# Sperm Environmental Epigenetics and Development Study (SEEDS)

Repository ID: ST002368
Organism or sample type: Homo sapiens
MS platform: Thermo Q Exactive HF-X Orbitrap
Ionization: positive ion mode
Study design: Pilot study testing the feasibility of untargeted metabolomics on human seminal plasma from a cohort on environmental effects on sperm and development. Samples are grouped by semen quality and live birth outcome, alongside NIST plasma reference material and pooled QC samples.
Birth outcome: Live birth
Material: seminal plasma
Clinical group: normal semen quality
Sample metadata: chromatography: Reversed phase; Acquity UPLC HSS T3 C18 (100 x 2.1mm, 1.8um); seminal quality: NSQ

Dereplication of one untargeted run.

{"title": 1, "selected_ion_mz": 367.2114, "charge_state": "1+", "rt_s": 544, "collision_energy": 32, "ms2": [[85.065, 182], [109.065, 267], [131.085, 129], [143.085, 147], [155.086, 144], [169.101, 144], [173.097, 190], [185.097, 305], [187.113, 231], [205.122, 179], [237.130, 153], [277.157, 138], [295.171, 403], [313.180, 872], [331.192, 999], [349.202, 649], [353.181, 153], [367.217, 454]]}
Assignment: Assigned ions: 349.202 C20H29O5+, 331.192 C20H27O4+, 313.180 C20H25O3+, 185.097 C13H13O+. The ion is C20H31O6+.

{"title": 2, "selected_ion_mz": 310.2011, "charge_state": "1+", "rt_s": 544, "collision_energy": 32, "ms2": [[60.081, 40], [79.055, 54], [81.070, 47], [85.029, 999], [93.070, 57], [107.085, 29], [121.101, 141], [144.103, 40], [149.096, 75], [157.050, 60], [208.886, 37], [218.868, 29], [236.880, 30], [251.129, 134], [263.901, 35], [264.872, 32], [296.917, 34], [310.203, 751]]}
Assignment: Assigned ions: 251.129 C14H19O4+, 121.101 C9H13+, 85.029 C4H5O2+. Lipid: CAR 10:3 (C17H27NO4, [M+H]+).

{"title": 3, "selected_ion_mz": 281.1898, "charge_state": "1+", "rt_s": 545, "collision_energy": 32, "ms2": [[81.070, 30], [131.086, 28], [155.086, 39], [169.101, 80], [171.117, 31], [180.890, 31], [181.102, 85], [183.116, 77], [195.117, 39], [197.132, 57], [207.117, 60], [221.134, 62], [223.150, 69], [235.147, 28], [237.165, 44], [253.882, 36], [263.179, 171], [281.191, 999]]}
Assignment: The ion is C20H25O+.

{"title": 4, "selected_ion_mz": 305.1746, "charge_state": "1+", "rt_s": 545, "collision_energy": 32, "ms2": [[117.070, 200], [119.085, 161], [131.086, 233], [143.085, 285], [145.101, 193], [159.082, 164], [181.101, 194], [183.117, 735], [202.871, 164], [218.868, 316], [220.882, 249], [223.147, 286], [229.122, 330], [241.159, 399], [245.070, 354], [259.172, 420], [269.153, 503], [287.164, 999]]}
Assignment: Main product ions: 287.164 C18H23O3+, 183.117 C14H15+. The ion is C18H25O4+.

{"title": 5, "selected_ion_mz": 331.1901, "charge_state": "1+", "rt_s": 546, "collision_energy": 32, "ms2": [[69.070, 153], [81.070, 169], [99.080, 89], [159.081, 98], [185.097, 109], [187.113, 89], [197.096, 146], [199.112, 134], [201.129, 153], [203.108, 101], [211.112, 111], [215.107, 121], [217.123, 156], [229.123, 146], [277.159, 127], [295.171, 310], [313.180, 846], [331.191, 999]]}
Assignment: The ion is C20H27O4+.

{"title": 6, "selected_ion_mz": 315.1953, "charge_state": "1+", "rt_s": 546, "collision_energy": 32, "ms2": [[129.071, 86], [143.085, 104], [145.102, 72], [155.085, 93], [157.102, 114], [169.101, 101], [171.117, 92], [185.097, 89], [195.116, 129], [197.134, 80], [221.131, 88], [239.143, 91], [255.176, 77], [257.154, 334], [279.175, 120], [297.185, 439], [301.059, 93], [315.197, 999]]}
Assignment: Main product ions: 297.185 C20H25O2+, 279.175 C20H23O+, 257.154 C17H21O2+, 157.102 C12H13+. The ion is C20H27O3+.

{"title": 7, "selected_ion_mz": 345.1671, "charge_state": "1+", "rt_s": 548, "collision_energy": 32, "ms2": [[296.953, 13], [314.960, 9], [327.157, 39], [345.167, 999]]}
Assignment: C18H26NaO5+; most likely C18H26O5 as [M+Na]+. No structure assigned.
Candidates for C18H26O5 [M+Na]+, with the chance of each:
- Zeranol, CC1CCCC(O)CCCCCc2cc(O)cc(O)c2C(=O)O1 22%
- CC1C=CC2=CC(O)CC(O)C2C1CCC1CC(O)CC(=O)O1 8%
- CC1C=CC2=CCCC(O)(O)C2C1CCC1CC(O)CC(=O)O1 4%
- not listed 66%

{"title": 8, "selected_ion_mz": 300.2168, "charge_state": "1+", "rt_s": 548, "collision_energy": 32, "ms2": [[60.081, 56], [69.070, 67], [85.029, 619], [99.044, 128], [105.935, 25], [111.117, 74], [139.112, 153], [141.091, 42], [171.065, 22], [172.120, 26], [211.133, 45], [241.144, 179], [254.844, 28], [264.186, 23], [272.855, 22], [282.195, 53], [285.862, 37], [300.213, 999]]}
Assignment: CAR 9:1, C16H29NO4, [M+H]+; acylcarnitine by its class-specific fragments.
